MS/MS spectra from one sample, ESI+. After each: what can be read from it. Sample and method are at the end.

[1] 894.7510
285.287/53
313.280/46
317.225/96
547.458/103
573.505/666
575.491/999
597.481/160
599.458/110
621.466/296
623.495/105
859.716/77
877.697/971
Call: Composition C57H100NO6+; not identified further. Likely class: Glycerolipids. Elutes at 26.7 min.
Peak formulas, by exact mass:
- 859.716 = C57H95O5+ (loss of H2O + NH3)
- 575.491 = C36H65NO4+•
- 573.505 = C34H69O6+
- 547.458 = C34H61NO4+•
- 317.225 = C24H29+

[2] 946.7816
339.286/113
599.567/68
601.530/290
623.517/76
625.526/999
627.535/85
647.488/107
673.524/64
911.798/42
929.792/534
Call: Composition C61H104NO6+; not identified further. Likely class: Glycerolipids. Elutes at 27.0 min.
Peak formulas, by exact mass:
- 647.488 = C42H65NO4+•

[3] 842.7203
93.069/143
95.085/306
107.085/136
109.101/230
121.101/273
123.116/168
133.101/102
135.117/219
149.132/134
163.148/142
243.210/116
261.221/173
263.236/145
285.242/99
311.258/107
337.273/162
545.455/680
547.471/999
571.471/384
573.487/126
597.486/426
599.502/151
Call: Level 3: TG 50:5 | C53H92O6 | [M+NH4]+. Elutes at 26.3 min.
Peak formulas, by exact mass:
- 599.502 = C39H67O4+
- 597.486 = C39H65O4+
- 573.487 = C37H65O4+
- 571.471 = C37H63O4+
- 547.471 = C35H63O4+
- 545.455 = C35H61O4+
- 337.273 = C21H37O3+
- 311.258 = C19H35O3+
- 285.242 = C17H33O3+
- 263.236 = C18H31O+
- 261.221 = C18H29O+
- 243.210 = C18H27+
- 163.148 = C12H19+
- 149.132 = C11H17+
- 135.117 = C10H15+
- 133.101 = C10H13+
- 123.116 = C9H15+
- 121.101 = C9H13+
- 109.101 = C8H13+
- 107.085 = C8H11+
- 95.085 = C7H11+
- 93.069 = C7H9+

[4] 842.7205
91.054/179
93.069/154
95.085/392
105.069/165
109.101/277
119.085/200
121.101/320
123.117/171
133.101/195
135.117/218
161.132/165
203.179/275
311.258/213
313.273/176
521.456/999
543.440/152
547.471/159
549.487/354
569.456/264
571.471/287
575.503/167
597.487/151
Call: Level 3: TG 50:5 | C53H92O6 | [M+NH4]+. Sum composition; the individual chains are not resolved. Elutes at 26.5 min.
Peak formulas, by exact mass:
- 597.487 = C39H65O4+
- 575.503 = C37H67O4+
- 571.471 = C37H63O4+
- 569.456 = C37H61O4+
- 549.487 = C35H65O4+
- 547.471 = C35H63O4+
- 543.440 = C35H59O4+
- 521.456 = C33H61O4+
- 313.273 = C19H37O3+
- 311.258 = C19H35O3+
- 203.179 = C15H23+
- 161.132 = C12H17+
- 135.117 = C10H15+
- 133.101 = C10H13+
- 123.117 = C9H15+
- 121.101 = C9H13+
- 119.085 = C9H11+
- 109.101 = C8H13+
- 105.069 = C8H9+
- 95.085 = C7H11+
- 93.069 = C7H9+
- 91.054 = C7H7+

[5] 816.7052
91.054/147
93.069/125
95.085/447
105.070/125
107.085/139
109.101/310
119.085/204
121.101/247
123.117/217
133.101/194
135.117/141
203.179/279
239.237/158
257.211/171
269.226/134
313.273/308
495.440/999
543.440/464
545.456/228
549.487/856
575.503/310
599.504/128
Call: [M+NH4]+ of TG 48:4, C51H90O6 (rule-based lipid annotation). Sum composition; the individual chains are not resolved. Elutes at 26.5 min.
Peak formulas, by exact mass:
- 599.504 = C39H67O4+
- 575.503 = C37H67O4+
- 549.487 = C35H65O4+
- 545.456 = C35H61O4+
- 543.440 = C35H59O4+
- 495.440 = C31H59O4+
- 313.273 = C19H37O3+
- 269.226 = C20H29+
- 257.211 = C15H29O3+
- 239.237 = C16H31O+
- 203.179 = C15H23+
- 135.117 = C10H15+
- 133.101 = C10H13+
- 123.117 = C9H15+
- 121.101 = C9H13+
- 119.085 = C9H11+
- 109.101 = C8H13+
- 107.085 = C8H11+
- 105.070 = C8H9+
- 95.085 = C7H11+
- 93.069 = C7H9+
- 91.054 = C7H7+

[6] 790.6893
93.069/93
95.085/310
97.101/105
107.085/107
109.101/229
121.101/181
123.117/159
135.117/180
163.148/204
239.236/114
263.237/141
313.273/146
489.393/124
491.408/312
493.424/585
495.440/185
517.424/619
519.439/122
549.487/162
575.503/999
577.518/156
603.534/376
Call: [M+NH4]+ of TG 46:3, C49H88O6 (rule-based lipid annotation). Elutes at 26.3 min.
Peak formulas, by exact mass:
- 603.534 = C39H71O4+
- 577.518 = C37H69O4+
- 575.503 = C37H67O4+
- 549.487 = C35H65O4+
- 519.439 = C33H59O4+
- 517.424 = C33H57O4+
- 495.440 = C31H59O4+
- 493.424 = C31H57O4+
- 491.408 = C31H55O4+
- 489.393 = C31H53O4+
- 313.273 = C19H37O3+
- 263.237 = C18H31O+
- 239.236 = C16H31O+
- 163.148 = C12H19+
- 135.117 = C10H15+
- 123.117 = C9H15+
- 121.101 = C9H13+
- 109.101 = C8H13+
- 107.085 = C8H11+
- 97.101 = C7H13+
- 95.085 = C7H11+
- 93.069 = C7H9+

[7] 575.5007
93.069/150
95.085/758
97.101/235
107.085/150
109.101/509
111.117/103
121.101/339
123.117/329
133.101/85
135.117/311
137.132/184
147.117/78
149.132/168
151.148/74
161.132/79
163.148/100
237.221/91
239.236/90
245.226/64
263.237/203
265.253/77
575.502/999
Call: Composition C37H67O4+; not identified further. Likely class: Glycerolipids. Elutes at 27.1 min.
Peak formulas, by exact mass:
- 575.502 = precursor
- 265.253 = C18H33O+
- 263.237 = C18H31O+
- 245.226 = C18H29+
- 239.236 = C16H31O+
- 237.221 = C16H29O+
- 163.148 = C12H19+
- 161.132 = C12H17+
- 151.148 = C11H19+
- 149.132 = C11H17+
- 147.117 = C11H15+
- 137.132 = C10H17+
- 135.117 = C10H15+
- 133.101 = C10H13+
- 123.117 = C9H15+
- 121.101 = C9H13+
- 111.117 = C8H15+
- 109.101 = C8H13+
- 107.085 = C8H11+
- 97.101 = C7H13+
- 95.085 = C7H11+
- 93.069 = C7H9+

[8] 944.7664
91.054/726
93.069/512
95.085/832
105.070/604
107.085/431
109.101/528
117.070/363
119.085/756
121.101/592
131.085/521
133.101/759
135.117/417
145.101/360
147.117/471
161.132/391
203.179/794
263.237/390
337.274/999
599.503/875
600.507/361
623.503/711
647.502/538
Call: triacylglycerol; TG 58:10; C61H98O6; [M+NH4]+. Elutes at 26.4 min.
Peak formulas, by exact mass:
- 647.502 = C43H67O4+
- 623.503 = C41H67O4+
- 599.503 = C39H67O4+
- 337.274 = C21H37O3+
- 263.237 = C18H31O+
- 203.179 = C15H23+
- 161.132 = C12H17+
- 147.117 = C11H15+
- 145.101 = C11H13+
- 135.117 = C10H15+
- 133.101 = C10H13+
- 131.085 = C10H11+
- 121.101 = C9H13+
- 119.085 = C9H11+
- 117.070 = C9H9+
- 109.101 = C8H13+
- 107.085 = C8H11+
- 105.070 = C8H9+
- 95.085 = C7H11+
- 93.069 = C7H9+
- 91.054 = C7H7+

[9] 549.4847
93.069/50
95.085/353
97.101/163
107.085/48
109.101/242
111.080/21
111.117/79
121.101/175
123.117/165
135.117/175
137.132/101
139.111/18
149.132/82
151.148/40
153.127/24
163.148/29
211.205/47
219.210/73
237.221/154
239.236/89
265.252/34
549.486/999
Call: Composition C35H65O4+; not identified further. Elutes at 27.2 min.
Peak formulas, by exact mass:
- 549.486 = precursor
- 265.252 = C18H33O+
- 239.236 = C16H31O+
- 237.221 = C16H29O+
- 219.210 = C16H27+
- 211.205 = C14H27O+
- 163.148 = C12H19+
- 153.127 = C10H17O+
- 151.148 = C11H19+
- 149.132 = C11H17+
- 139.111 = C9H15O+
- 137.132 = C10H17+
- 135.117 = C10H15+
- 123.117 = C9H15+
- 121.101 = C9H13+
- 111.117 = C8H15+
- 111.080 = C7H11O+
- 109.101 = C8H13+
- 107.085 = C8H11+
- 97.101 = C7H13+
- 95.085 = C7H11+
- 93.069 = C7H9+

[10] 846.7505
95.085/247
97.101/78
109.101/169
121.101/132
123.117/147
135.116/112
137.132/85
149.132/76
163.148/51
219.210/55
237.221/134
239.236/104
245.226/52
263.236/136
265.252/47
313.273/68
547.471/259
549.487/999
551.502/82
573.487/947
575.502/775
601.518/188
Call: triacylglycerol; TG 50:3; C53H96O6; [M+NH4]+. Elutes at 27.2 min.
Peak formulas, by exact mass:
- 601.518 = C39H69O4+
- 575.502 = C37H67O4+
- 573.487 = C37H65O4+
- 551.502 = C35H67O4+
- 549.487 = C35H65O4+
- 547.471 = C35H63O4+
- 313.273 = C19H37O3+
- 265.252 = C18H33O+
- 263.236 = C18H31O+
- 245.226 = C18H29+
- 239.236 = C16H31O+
- 237.221 = C16H29O+
- 219.210 = C16H27+
- 163.148 = C12H19+
- 149.132 = C11H17+
- 137.132 = C10H17+
- 135.116 = C10H15+
- 123.117 = C9H15+
- 121.101 = C9H13+
- 109.101 = C8H13+
- 97.101 = C7H13+
- 95.085 = C7H11+

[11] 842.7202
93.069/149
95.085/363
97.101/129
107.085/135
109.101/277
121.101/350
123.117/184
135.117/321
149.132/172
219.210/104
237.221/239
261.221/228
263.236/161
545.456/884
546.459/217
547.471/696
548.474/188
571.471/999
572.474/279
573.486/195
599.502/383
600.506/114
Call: Level 3: TG 50:5 | C53H92O6 | [M+NH4]+. Elutes at 26.2 min.
Peak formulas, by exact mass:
- 599.502 = C39H67O4+
- 573.486 = C37H65O4+
- 571.471 = C37H63O4+
- 547.471 = C35H63O4+
- 545.456 = C35H61O4+
- 263.236 = C18H31O+
- 261.221 = C18H29O+
- 237.221 = C16H29O+
- 219.210 = C16H27+
- 149.132 = C11H17+
- 135.117 = C10H15+
- 123.117 = C9H15+
- 121.101 = C9H13+
- 109.101 = C8H13+
- 107.085 = C8H11+
- 97.101 = C7H13+
- 95.085 = C7H11+
- 93.069 = C7H9+

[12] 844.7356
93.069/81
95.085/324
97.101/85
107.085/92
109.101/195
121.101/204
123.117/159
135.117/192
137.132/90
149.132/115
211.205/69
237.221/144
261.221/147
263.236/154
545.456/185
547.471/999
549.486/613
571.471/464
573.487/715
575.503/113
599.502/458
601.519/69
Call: [M+NH4]+ of TG 50:4, C53H94O6 (rule-based lipid annotation). Elutes at 26.7 min.
Peak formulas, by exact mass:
- 601.519 = C39H69O4+
- 599.502 = C39H67O4+
- 575.503 = C37H67O4+
- 573.487 = C37H65O4+
- 571.471 = C37H63O4+
- 549.486 = C35H65O4+
- 547.471 = C35H63O4+
- 545.456 = C35H61O4+
- 263.236 = C18H31O+
- 261.221 = C18H29O+
- 237.221 = C16H29O+
- 211.205 = C14H27O+
- 149.132 = C11H17+
- 137.132 = C10H17+
- 135.117 = C10H15+
- 123.117 = C9H15+
- 121.101 = C9H13+
- 109.101 = C8H13+
- 107.085 = C8H11+
- 97.101 = C7H13+
- 95.085 = C7H11+
- 93.069 = C7H9+

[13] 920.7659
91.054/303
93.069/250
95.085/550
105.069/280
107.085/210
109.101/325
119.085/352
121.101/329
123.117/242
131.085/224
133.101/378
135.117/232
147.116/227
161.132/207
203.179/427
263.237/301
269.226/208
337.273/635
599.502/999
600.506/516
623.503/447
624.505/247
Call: triacylglycerol; TG 56:8; C59H98O6; [M+NH4]+. Elutes at 26.6 min.
Peak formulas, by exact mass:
- 623.503 = C41H67O4+
- 599.502 = C39H67O4+
- 337.273 = C21H37O3+
- 269.226 = C20H29+
- 263.237 = C18H31O+
- 203.179 = C15H23+
- 161.132 = C12H17+
- 147.116 = C11H15+
- 135.117 = C10H15+
- 133.101 = C10H13+
- 131.085 = C10H11+
- 123.117 = C9H15+
- 121.101 = C9H13+
- 119.085 = C9H11+
- 109.101 = C8H13+
- 107.085 = C8H11+
- 105.069 = C8H9+
- 95.085 = C7H11+
- 93.069 = C7H9+
- 91.054 = C7H7+

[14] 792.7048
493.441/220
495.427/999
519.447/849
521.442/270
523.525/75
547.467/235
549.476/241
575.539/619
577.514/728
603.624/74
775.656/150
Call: Composition C49H94NO6+; not identified further. Elutes at 26.7 min.
Peak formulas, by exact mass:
- 575.539 = C38H71O3+
- 549.476 = C34H63NO4+•
- 521.442 = C32H59NO4+•

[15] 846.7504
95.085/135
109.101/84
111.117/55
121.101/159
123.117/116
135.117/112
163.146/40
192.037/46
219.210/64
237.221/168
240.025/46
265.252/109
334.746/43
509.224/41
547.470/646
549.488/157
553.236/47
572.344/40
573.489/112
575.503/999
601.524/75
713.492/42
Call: Lipid: TG 50:3 (C53H96O6, [M+NH4]+). Elutes at 27.1 min.
Peak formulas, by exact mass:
- 575.503 = C37H67O4+
- 549.488 = C35H65O4+
- 547.470 = C35H63O4+
- 265.252 = C18H33O+
- 237.221 = C16H29O+
- 219.210 = C16H27+
- 135.117 = C10H15+
- 123.117 = C9H15+
- 121.101 = C9H13+
- 111.117 = C8H15+
- 109.101 = C8H13+
- 95.085 = C7H11+

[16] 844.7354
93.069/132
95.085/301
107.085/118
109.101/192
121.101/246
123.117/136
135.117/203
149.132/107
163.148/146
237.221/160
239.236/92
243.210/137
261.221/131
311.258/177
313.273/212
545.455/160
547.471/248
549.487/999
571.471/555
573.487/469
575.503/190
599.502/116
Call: Level 3: TG 50:4 | C53H94O6 | [M+NH4]+. Elutes at 26.9 min.
Peak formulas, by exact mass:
- 599.502 = C39H67O4+
- 575.503 = C37H67O4+
- 573.487 = C37H65O4+
- 571.471 = C37H63O4+
- 549.487 = C35H65O4+
- 547.471 = C35H63O4+
- 545.455 = C35H61O4+
- 313.273 = C19H37O3+
- 311.258 = C19H35O3+
- 261.221 = C18H29O+
- 243.210 = C18H27+
- 239.236 = C16H31O+
- 237.221 = C16H29O+
- 163.148 = C12H19+
- 149.132 = C11H17+
- 135.117 = C10H15+
- 123.117 = C9H15+
- 121.101 = C9H13+
- 109.101 = C8H13+
- 107.085 = C8H11+
- 95.085 = C7H11+
- 93.069 = C7H9+

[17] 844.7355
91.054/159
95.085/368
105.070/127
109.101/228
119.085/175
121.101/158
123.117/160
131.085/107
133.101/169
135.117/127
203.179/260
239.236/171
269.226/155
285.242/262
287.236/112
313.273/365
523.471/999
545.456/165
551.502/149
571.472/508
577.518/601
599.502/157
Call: triacylglycerol; TG 50:4; C53H94O6; [M+NH4]+. Sum composition; the individual chains are not resolved. Elutes at 27.0 min.
Peak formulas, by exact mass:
- 599.502 = C39H67O4+
- 577.518 = C37H69O4+
- 571.472 = C37H63O4+
- 551.502 = C35H67O4+
- 545.456 = C35H61O4+
- 523.471 = C33H63O4+
- 313.273 = C19H37O3+
- 287.236 = C20H31O+
- 285.242 = C17H33O3+
- 269.226 = C20H29+
- 239.236 = C16H31O+
- 203.179 = C15H23+
- 135.117 = C10H15+
- 133.101 = C10H13+
- 131.085 = C10H11+
- 123.117 = C9H15+
- 121.101 = C9H13+
- 119.085 = C9H11+
- 109.101 = C8H13+
- 105.070 = C8H9+
- 95.085 = C7H11+
- 91.054 = C7H7+

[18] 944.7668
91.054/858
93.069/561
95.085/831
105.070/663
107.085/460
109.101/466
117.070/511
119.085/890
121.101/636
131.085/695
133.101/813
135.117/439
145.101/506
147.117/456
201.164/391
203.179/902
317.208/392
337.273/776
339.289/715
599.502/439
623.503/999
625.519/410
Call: [M+NH4]+ of TG 58:10, C61H98O6 (rule-based lipid annotation). Elutes at 26.6 min.
Peak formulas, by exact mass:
- 625.519 = C41H69O4+
- 623.503 = C41H67O4+
- 599.502 = C39H67O4+
- 339.289 = C21H39O3+
- 337.273 = C21H37O3+
- 203.179 = C15H23+
- 201.164 = C15H21+
- 147.117 = C11H15+
- 145.101 = C11H13+
- 135.117 = C10H15+
- 133.101 = C10H13+
- 131.085 = C10H11+
- 121.101 = C9H13+
- 119.085 = C9H11+
- 117.070 = C9H9+
- 109.101 = C8H13+
- 107.085 = C8H11+
- 105.070 = C8H9+
- 95.085 = C7H11+
- 93.069 = C7H9+
- 91.054 = C7H7+

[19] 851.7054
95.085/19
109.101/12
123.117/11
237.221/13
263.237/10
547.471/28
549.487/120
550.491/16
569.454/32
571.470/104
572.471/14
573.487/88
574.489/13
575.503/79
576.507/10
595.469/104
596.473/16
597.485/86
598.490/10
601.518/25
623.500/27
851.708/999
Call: Ion C53H96NaO6+, likely [M+Na]+ of C53H96O6; structure open. Likely class: Glycerolipids. Elutes at 27.2 min.
Peak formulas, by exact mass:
- 851.708 = precursor
- 623.500 = C39H68NaO4+
- 601.518 = C39H69O4+
- 595.469 = C37H64NaO4+
- 575.503 = C37H67O4+
- 573.487 = C37H65O4+
- 549.487 = C35H65O4+
- 547.471 = C35H63O4+
- 263.237 = C18H31O+
- 237.221 = C16H29O+
- 123.117 = C9H15+
- 109.101 = C8H13+
- 95.085 = C7H11+

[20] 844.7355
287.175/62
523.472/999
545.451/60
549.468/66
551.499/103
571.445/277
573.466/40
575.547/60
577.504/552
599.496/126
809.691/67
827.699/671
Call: Composition C53H98NO6+; not identified further. Elutes at 27.0 min.
Peak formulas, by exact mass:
- 577.504 = C36H67NO4+•
- 523.472 = C33H63O4+

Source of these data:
Sample origin: Homo sapiens
MS platform: LTQ Velos ETD
Sample: material: blood plasma; clinical group: undiagnosed disease network participant (proband or relative); method: LC-MS/MS lipidomics positive mode
Dataset: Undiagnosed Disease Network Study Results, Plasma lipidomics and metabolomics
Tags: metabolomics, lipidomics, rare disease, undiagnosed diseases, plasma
